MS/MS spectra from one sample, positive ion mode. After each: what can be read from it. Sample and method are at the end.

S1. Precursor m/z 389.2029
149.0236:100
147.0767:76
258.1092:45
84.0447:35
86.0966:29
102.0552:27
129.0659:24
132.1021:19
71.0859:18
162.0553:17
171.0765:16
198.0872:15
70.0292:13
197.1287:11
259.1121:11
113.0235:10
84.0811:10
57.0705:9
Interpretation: Ion C16H29N4O7+, likely [M+H]+ of C16H28N4O7; structure open. Observed at 71 s.
Fragment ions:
- 57.0705: C4H9+
- 70.0292: C3H4NO+
- 71.0859: C5H11+
- 84.0447: C4H6NO+
- 84.0811: C5H10N+
- 86.0966: C5H12N+
- 102.0552: C4H8NO2+
- 113.0235: C5H5O3+
- 129.0659: C5H9N2O2+
- 132.1021: C6H14NO2+
- 147.0767: C5H11N2O3+
- 149.0236: C8H5O3+
- 162.0553: C9H8NO2+
- 171.0765: C7H11N2O3+
- 197.1287: C10H17N2O2+ (loss of C6H12N2O5)
- 198.0872: C8H12N3O3+ (loss of C8H17NO4)
- 258.1092: C10H16N3O5+ (loss of C6H13NO2)

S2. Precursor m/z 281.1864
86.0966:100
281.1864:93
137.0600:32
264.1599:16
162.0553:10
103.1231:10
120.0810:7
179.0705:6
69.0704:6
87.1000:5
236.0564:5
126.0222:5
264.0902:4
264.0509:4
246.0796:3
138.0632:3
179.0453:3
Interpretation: Ion C15H25N2O3+, likely [M+H]+ of C15H24N2O3; structure open. Class: Phenols. Observed at 72 s.
Candidates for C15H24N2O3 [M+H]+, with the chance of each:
- 0.21 COc1cc(CCC(=O)NCCCCCN)ccc1O (in silico)
- 0.79 something else
Fragment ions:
- 69.0704: C5H9+
- 86.0966: C5H12N+ (loss of C10H13NO3)
- 103.1231: C5H15N2+ (loss of C10H10O3)
- 120.0810: C8H10N+ (loss of C7H15NO3)
- 137.0600: C8H9O2+ (loss of C7H16N2O)
- 179.0705: C10H11O3+ (loss of C5H14N2)
- 264.1599: C15H22NO3+ (loss of NH3)
- 281.1864: precursor

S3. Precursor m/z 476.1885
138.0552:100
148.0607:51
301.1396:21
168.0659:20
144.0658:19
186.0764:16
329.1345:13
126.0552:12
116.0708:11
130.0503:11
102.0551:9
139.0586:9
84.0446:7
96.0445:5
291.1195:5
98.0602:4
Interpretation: [M+H]+ of C19H29N3O11. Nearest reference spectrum (anNAM)-Ae, CC(=O)NC1C2OCC(O2)C(O)C1OC(C)C(=O)NC(C)C(=O)NC(CCC(=O)O)C(=O)O; the fit is partial, so an isomer is as likely. Class: Carboxylic acids and derivatives. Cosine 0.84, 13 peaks. Observed at 73 s.
Fragment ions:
- 98.0602: C5H8NO+
- 102.0551: C4H8NO2+
- 116.0708: C5H10NO2+
- 126.0552: C6H8NO2+
- 130.0503: C5H8NO3+
- 138.0552: C7H8NO2+
- 144.0658: C6H10NO3+
- 148.0607: C5H10NO4+
- 168.0659: C8H10NO3+
- 186.0764: C8H12NO4+
- 301.1396: C13H21N2O6+ (loss of C6H9NO5)
- 329.1345: C14H21N2O7+ (loss of C5H9NO4)

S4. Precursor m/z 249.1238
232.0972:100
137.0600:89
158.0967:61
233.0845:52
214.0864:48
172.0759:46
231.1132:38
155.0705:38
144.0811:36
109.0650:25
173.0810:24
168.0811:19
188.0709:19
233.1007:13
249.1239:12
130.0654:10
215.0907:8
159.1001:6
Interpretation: Composition C13H17N2O3+; not identified further. Observed at 73 s.
Fragment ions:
- 109.0650: C7H9O+ (loss of C6H8N2O2)
- 130.0654: C9H8N+ (loss of C4H9NO3)
- 137.0600: C8H9O2+ (loss of C5H8N2O)
- 144.0811: C10H10N+ (loss of C3H7NO3)
- 155.0705: C8H11O3+ (loss of C5H6N2)
- 158.0967: C11H12N+ (loss of C2H5NO3)
- 168.0811: C12H10N+ (loss of CH7NO3)
- 172.0759: C11H10NO+ (loss of C2H7NO2)
- 188.0709: C11H10NO2+ (loss of C2H7NO)
- 214.0864: C13H12NO2+ (loss of H2O + NH3)
- 231.1132: C13H15N2O2+ (loss of H2O)
- 232.0972: C13H14NO3+ (loss of NH3)
- 249.1239: precursor

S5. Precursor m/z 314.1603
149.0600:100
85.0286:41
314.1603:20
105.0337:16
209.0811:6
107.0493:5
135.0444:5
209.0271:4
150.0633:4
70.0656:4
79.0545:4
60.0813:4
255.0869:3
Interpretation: Composition C15H24NO6+; not identified further. Class: Fatty Acyls. Observed at 74 s.
Fragment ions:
- 70.0656: C4H8N+
- 79.0545: C6H7+
- 85.0286: C4H5O2+
- 105.0337: C7H5O+
- 107.0493: C7H7O+
- 135.0444: C8H7O2+ (loss of C7H17NO4)
- 149.0600: C9H9O2+ (loss of C6H15NO4)
- 209.0811: C11H13O4+ (loss of C4H11NO2)
- 314.1603: precursor

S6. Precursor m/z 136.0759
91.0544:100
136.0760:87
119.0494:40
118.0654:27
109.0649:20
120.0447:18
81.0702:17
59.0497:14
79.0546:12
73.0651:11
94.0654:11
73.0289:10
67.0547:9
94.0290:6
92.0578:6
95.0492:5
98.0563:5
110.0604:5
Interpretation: Composition C8H10NO+; not identified further. Observed at 74 s.
Fragment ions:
- 59.0497: C3H7O+ (loss of C5H3N)
- 67.0547: C5H7+ (loss of C3H3NO)
- 79.0546: C6H7+ (loss of C2H3NO)
- 81.0702: C6H9+ (loss of C2HNO)
- 91.0544: C7H7+ (loss of CH3NO)
- 94.0290: C5H4NO+ (loss of C3H6)
- 94.0654: C6H8N+ (loss of C2H2O)
- 95.0492: C6H7O+ (loss of C2H3N)
- 109.0649: C7H9O+ (loss of HCN)
- 110.0604: C6H8NO+ (loss of C2H2)
- 118.0654: C8H8N+ (loss of H2O)
- 119.0494: C8H7O+ (loss of NH3)
- 120.0447: C7H6NO+ (loss of CH4)
- 136.0760: precursor

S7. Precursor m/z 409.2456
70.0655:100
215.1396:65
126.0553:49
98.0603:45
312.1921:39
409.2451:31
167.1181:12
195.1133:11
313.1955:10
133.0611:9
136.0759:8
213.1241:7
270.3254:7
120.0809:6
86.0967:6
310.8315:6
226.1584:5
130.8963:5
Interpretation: Ion C20H33N4O5+, likely [M+H]+ of C20H32N4O5; structure open. Class: Polypeptides. Observed at 76 s.
Candidates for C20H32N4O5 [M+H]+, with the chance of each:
- 0.22 CC(C)C(NC(=O)C1CCCN1C(=O)C1CCCN1C(=O)C1CCCN1)C(=O)O (in silico)
- 0.78 something else
Fragment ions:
- 70.0655: C4H8N+
- 86.0967: C5H12N+
- 98.0603: C5H8NO+
- 120.0809: C8H10N+
- 126.0553: C6H8NO2+
- 133.0611: C4H9N2O3+
- 136.0759: C8H10NO+
- 167.1181: C9H15N2O+
- 195.1133: C10H15N2O2+
- 213.1241: C10H17N2O3+ (loss of C10H16N2O2)
- 215.1396: C10H19N2O3+ (loss of C10H14N2O2)
- 312.1921: C15H26N3O4+ (loss of C5H7NO)
- 409.2451: precursor

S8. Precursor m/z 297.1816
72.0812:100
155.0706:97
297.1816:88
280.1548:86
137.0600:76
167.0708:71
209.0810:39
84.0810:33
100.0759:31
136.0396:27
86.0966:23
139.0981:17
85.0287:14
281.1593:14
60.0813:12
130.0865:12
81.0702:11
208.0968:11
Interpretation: Composition C15H25N2O4+; not identified further. Observed at 77 s.
Fragment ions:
- 60.0813: C3H10N+
- 72.0812: C4H10N+
- 81.0702: C6H9+
- 84.0810: C5H10N+
- 85.0287: C4H5O2+
- 86.0966: C5H12N+
- 100.0759: C5H10NO+ (loss of C10H15NO3)
- 130.0865: C6H12NO2+ (loss of C9H13NO2)
- 136.0396: C7H6NO2+ (loss of C8H19NO2)
- 137.0600: C8H9O2+ (loss of C7H16N2O2)
- 155.0706: C8H11O3+ (loss of C7H14N2O)
- 167.0708: C9H11O3+ (loss of C6H14N2O)
- 208.0968: C11H14NO3+ (loss of C4H11NO)
- 209.0810: C11H13O4+ (loss of C4H12N2)
- 280.1548: C15H22NO4+ (loss of NH3)
- 297.1816: precursor

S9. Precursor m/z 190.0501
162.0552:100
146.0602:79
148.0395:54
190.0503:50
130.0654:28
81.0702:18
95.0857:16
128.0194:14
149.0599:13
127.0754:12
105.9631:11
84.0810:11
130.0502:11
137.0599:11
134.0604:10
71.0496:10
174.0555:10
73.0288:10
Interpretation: Ion C10H8NO3+, likely [M+H]+ of C10H7NO3; structure open. Observed at 78 s.
Fragment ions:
- 134.0604: C8H8NO+ (loss of C2O2)
- 146.0602: C9H8NO+ (loss of CO2)
- 148.0395: C8H6NO2+ (loss of C2H2O)
- 162.0552: C9H8NO2+ (loss of CO)
- 190.0503: precursor

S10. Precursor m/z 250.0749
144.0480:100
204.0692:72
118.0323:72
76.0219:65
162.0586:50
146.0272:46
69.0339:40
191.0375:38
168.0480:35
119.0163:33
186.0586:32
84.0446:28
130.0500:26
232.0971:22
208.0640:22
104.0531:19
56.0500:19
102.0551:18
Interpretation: Ion C9H16NO5S+, likely [M+H]+ of C9H15NO5S; structure open. Class: Carboxylic acids and derivatives. Observed at 80 s.
Candidates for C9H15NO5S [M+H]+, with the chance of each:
- 0.35 CC(=O)NC(CSCC(C)C(=O)O)C(=O)O
- 0.26 3-[(2R)-2-acetamido-2-carboxyethyl]sulfanylbutanoic acid, CC(=O)NC(CSC(C)CC(=O)O)C(=O)O
- 0.39 something else
Fragment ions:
- 56.0500: C3H6N+ (loss of C6H10O5S)
- 69.0339: C4H5O+ (loss of C5H11NO4S)
- 76.0219: C2H6NS+ (loss of C7H10O5)
- 84.0446: C4H6NO+ (loss of C5H10O4S)
- 102.0551: C4H8NO2+ (loss of C5H8O3S)
- 104.0531: C4H10NS+ (loss of C5H6O5)
- 118.0323: C4H8NOS+ (loss of C5H8O4)
- 119.0163: C4H7O2S+ (loss of C5H9NO3)
- 130.0500: C5H8NO3+ (loss of C4H8O2S)
- 144.0480: C6H10NOS+ (loss of C3H6O4)
- 146.0272: C5H8NO2S+ (loss of C4H8O3)
- 162.0586: C6H12NO2S+ (loss of C3H4O3)
- 168.0480: C8H10NOS+ (loss of CH6O4)
- 186.0586: C8H12NO2S+ (loss of CH2O2 + H2O)
- 191.0375: C7H11O4S+ (loss of C2H5NO)
- 204.0692: C8H14NO3S+ (loss of CH2O2)
- 208.0640: C7H14NO4S+ (loss of C2H2O)

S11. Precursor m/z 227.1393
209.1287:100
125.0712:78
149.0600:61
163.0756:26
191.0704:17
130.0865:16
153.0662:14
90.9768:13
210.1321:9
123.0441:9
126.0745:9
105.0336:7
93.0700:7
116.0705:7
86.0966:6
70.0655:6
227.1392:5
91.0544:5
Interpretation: Ion C11H19N2O3+, likely [M+H]+ of C11H18N2O3; structure open. Class: Carboxylic acids and derivatives. Observed at 82 s.
Candidates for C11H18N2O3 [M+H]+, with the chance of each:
- 0.08 Cyclo-(L-Pro-4-OH-Leu), CC(C)(O)CC1NC(=O)C2CCCN2C1=O
- 0.07 cyclo(2-Hydroxy-Pro-Leu), CC(C)CC1NC(=O)C2(O)CCCN2C1=O
- 0.85 something else
Fragment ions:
- 70.0655: C4H8N+ (loss of C7H11NO3)
- 86.0966: C5H12N+ (loss of C6H7NO3)
- 91.0544: C7H7+ (loss of C4H12N2O3)
- 93.0700: C7H9+ (loss of C4H10N2O3)
- 105.0336: C7H5O+ (loss of C4H14N2O2)
- 116.0705: C5H10NO2+ (loss of C6H9NO)
- 123.0441: C7H7O2+ (loss of C4H12N2O)
- 125.0712: C6H9N2O+ (loss of C5H10O2)
- 130.0865: C6H12NO2+ (loss of C5H7NO)
- 149.0600: C9H9O2+ (loss of C2H10N2O)
- 153.0662: C7H9N2O2+ (loss of C4H10O)
- 163.0756: C10H11O2+ (loss of CH8N2O)
- 209.1287: C11H17N2O2+ (loss of H2O)
- 227.1392: precursor

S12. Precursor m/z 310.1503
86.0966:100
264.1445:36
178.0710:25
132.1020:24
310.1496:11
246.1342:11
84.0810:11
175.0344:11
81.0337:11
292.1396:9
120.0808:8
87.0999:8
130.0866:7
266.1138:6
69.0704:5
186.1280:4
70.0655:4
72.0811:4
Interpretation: Ion C12H24NO8+, likely [M+H]+ of C12H23NO8; structure open. Class: Carboxylic acids and derivatives. Observed at 82 s.
Candidates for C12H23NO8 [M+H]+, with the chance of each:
- 0.16 CCC(C)C(NC(=O)C(O)C(O)C(O)C(O)CO)C(=O)O (in silico)
- 0.12 CC(C)CC(NC(=O)C(O)C(O)C(O)C(O)CO)C(=O)O
- 0.72 something else
Fragment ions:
- 69.0704: C5H9+
- 81.0337: C5H5O+
- 84.0810: C5H10N+
- 86.0966: C5H12N+
- 120.0808: C8H10N+ (loss of C4H14O8)
- 130.0866: C6H12NO2+ (loss of C6H12O6)
- 132.1020: C6H14NO2+ (loss of C6H10O6)
- 178.0710: C6H12NO5+ (loss of C6H12O3)
- 246.1342: C11H20NO5+ (loss of CH2O2 + H2O)
- 264.1445: C11H22NO6+ (loss of CH2O2)
- 292.1396: C12H22NO7+ (loss of H2O)
- 310.1496: precursor

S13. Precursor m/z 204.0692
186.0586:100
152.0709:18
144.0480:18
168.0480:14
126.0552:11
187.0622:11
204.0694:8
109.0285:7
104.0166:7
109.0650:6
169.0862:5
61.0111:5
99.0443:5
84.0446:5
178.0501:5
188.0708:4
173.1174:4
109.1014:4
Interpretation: Composition C8H14NO3S+; not identified further. Observed at 84 s.
Fragment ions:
- 61.0111: C2H5S+ (loss of C6H9NO3)
- 84.0446: C4H6NO+ (loss of C4H8O2S)
- 99.0443: C5H7O2+ (loss of C3H7NOS)
- 104.0166: C3H6NOS+ (loss of C5H8O2)
- 109.0285: C6H5O2+ (loss of C2H9NOS)
- 109.0650: C7H9O+ (loss of CH5NO2S)
- 126.0552: C6H8NO2+ (loss of C2H6OS)
- 144.0480: C6H10NOS+ (loss of C2H4O2)
- 152.0709: C8H10NO2+ (loss of H4OS)
- 168.0480: C8H10NOS+ (loss of 2 H2O)
- 186.0586: C8H12NO2S+ (loss of H2O)
- 204.0694: precursor

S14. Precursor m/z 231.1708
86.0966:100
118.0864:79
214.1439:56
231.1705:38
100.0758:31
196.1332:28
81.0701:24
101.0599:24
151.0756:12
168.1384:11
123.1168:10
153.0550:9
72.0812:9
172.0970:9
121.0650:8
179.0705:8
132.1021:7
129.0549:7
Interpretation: Ion C11H23N2O3+, likely [M+H]+ of C11H22N2O3; structure open. Class: Carboxylic acids and derivatives. Observed at 86 s.
Fragment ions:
- 72.0812: C4H10N+ (loss of C7H13NO3)
- 81.0701: C6H9+ (loss of C5H14N2O3)
- 86.0966: C5H12N+ (loss of C6H11NO3)
- 100.0758: C5H10NO+ (loss of C6H13NO2)
- 101.0599: C5H9O2+ (loss of C6H14N2O)
- 118.0864: C5H12NO2+ (loss of C6H11NO)
- 121.0650: C8H9O+ (loss of C3H14N2O2)
- 123.1168: C9H15+ (loss of C2H8N2O3)
- 129.0549: C6H9O3+ (loss of C5H14N2)
- 132.1021: C6H14NO2+ (loss of C5H9NO)
- 168.1384: C10H18NO+ (loss of CH5NO2)
- 172.0970: C8H14NO3+ (loss of C3H9N)
- 196.1332: C11H18NO2+ (loss of H2O + NH3)
- 214.1439: C11H20NO3+ (loss of NH3)
- 231.1705: precursor

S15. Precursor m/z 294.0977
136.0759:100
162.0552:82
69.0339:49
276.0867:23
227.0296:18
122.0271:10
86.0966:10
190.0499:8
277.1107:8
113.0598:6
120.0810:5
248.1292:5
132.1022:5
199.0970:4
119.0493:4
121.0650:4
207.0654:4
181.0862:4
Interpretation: Composition C14H16NO6+; not identified further. Observed at 87 s.
Fragment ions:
- 69.0339: C4H5O+
- 113.0598: C6H9O2+ (loss of C8H7NO4)
- 119.0493: C8H7O+ (loss of C6H9NO5)
- 120.0810: C8H10N+ (loss of C6H6O6)
- 121.0650: C8H9O+ (loss of C6H7NO5)
- 136.0759: C8H10NO+ (loss of C6H6O5)
- 162.0552: C9H8NO2+ (loss of C5H8O4)
- 190.0499: C10H8NO3+ (loss of C4H8O3)
- 276.0867: C14H14NO5+ (loss of H2O)

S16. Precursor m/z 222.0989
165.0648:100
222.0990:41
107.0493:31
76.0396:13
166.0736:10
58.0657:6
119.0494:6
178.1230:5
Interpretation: Composition C9H12N5O2+; not identified further. Class: Pteridines and derivatives. Observed at 88 s.
Fragment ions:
- 58.0657: C3H8N+ (loss of C6H4N4O2)
- 76.0396: C2H6NO2+ (loss of C7H6N4)
- 165.0648: C6H7N5O+•
- 166.0736: C8H10N2O2+•
- 222.0990: precursor

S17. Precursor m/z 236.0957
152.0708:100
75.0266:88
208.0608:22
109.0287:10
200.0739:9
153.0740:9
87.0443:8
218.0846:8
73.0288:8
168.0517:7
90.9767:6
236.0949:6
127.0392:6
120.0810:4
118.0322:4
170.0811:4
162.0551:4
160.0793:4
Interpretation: Ion C9H18NO4S+, likely [M+H]+ of C9H17NO4S; structure open. Observed at 90 s.
Candidates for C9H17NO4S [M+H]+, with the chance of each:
- 0.12 CSCCNC(=O)CC(C)(O)CC(=O)O (in silico)
- 0.88 something else
Fragment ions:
- 73.0288: C3H5O2+ (loss of C6H13NO2S)
- 75.0266: C3H7S+ (loss of C6H11NO4)
- 87.0443: C4H7O2+ (loss of C5H11NO2S)
- 109.0287: C6H5O2+ (loss of C3H13NO2S)
- 118.0322: C4H8NOS+ (loss of C5H10O3)
- 120.0810: C8H10N+ (loss of CH8O4S)
- 127.0392: C6H7O3+ (loss of C3H11NOS)
- 152.0708: C8H10NO2+ (loss of CH8O2S)
- 170.0811: C8H12NO3+ (loss of CH6OS)
- 200.0739: C9H14NO2S+ (loss of 2 H2O)
- 218.0846: C9H16NO3S+ (loss of H2O)
- 236.0949: precursor

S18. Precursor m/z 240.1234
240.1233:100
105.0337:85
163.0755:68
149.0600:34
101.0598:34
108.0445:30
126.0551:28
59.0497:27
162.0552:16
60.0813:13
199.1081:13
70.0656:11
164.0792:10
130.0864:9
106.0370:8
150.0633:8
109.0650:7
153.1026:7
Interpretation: Ion formula probably C12H18NO4+. Observed at 90 s.
Fragment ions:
- 59.0497: C3H7O+ (loss of C9H11NO3)
- 60.0813: C3H10N+ (loss of C9H8O4)
- 70.0656: C4H8N+ (loss of C8H10O4)
- 101.0598: C5H9O2+ (loss of C7H9NO2)
- 105.0337: C7H5O+ (loss of C5H13NO3)
- 108.0445: C6H6NO+ (loss of C6H12O3)
- 109.0650: C7H9O+ (loss of C5H9NO3)
- 126.0551: C6H8NO2+ (loss of C6H10O2)
- 130.0864: C6H12NO2+ (loss of C6H6O2)
- 149.0600: C9H9O2+ (loss of C3H9NO2)
- 162.0552: C9H8NO2+ (loss of C3H10O2)
- 163.0755: C10H11O2+ (loss of C2H7NO2)
- 240.1233: precursor

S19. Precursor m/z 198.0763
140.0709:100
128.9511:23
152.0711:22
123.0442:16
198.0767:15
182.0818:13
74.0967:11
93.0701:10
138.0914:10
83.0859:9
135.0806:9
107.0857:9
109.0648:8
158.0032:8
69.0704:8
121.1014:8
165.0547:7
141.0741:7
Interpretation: Composition C9H12NO4+; not identified further. Observed at 91 s.
Fragment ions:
- 69.0704: C5H9+ (loss of C4H3NO4)
- 83.0859: C6H11+ (loss of C3HNO4)
- 93.0701: C7H9+ (loss of C2H3NO4)
- 107.0857: C8H11+ (loss of CHNO4)
- 109.0648: C7H9O+ (loss of C2H3NO3)
- 123.0442: C7H7O2+ (loss of C2H5NO2)
- 140.0709: C7H10NO2+ (loss of C2H2O2)
- 152.0711: C8H10NO2+ (loss of CH2O2)
- 198.0767: precursor

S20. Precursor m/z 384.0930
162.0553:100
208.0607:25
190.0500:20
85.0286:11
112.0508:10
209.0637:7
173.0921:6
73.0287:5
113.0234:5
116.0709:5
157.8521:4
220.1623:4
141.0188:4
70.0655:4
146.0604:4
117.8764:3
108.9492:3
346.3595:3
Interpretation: Ion C16H18NO10+, likely [M+H]+ of C16H17NO10; structure open. Class: Organooxygen compounds. Observed at 91 s.
Fragment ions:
- 73.0287: C3H5O2+
- 85.0286: C4H5O2+
- 113.0234: C5H5O3+
- 116.0709: C5H10NO2+
- 162.0553: C9H8NO2+
- 190.0500: C10H8NO3+ (loss of C6H10O7)
- 208.0607: C10H10NO4+ (loss of C6H8O6)

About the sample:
Sample origin: Mus musculus
Acquired on: Q Exactive
Method: C18 positive mode DDA Q Exactive
Material: feces
Data set: Maternal Infant Mouse Antibiotics
Tags: antibiotics, milk
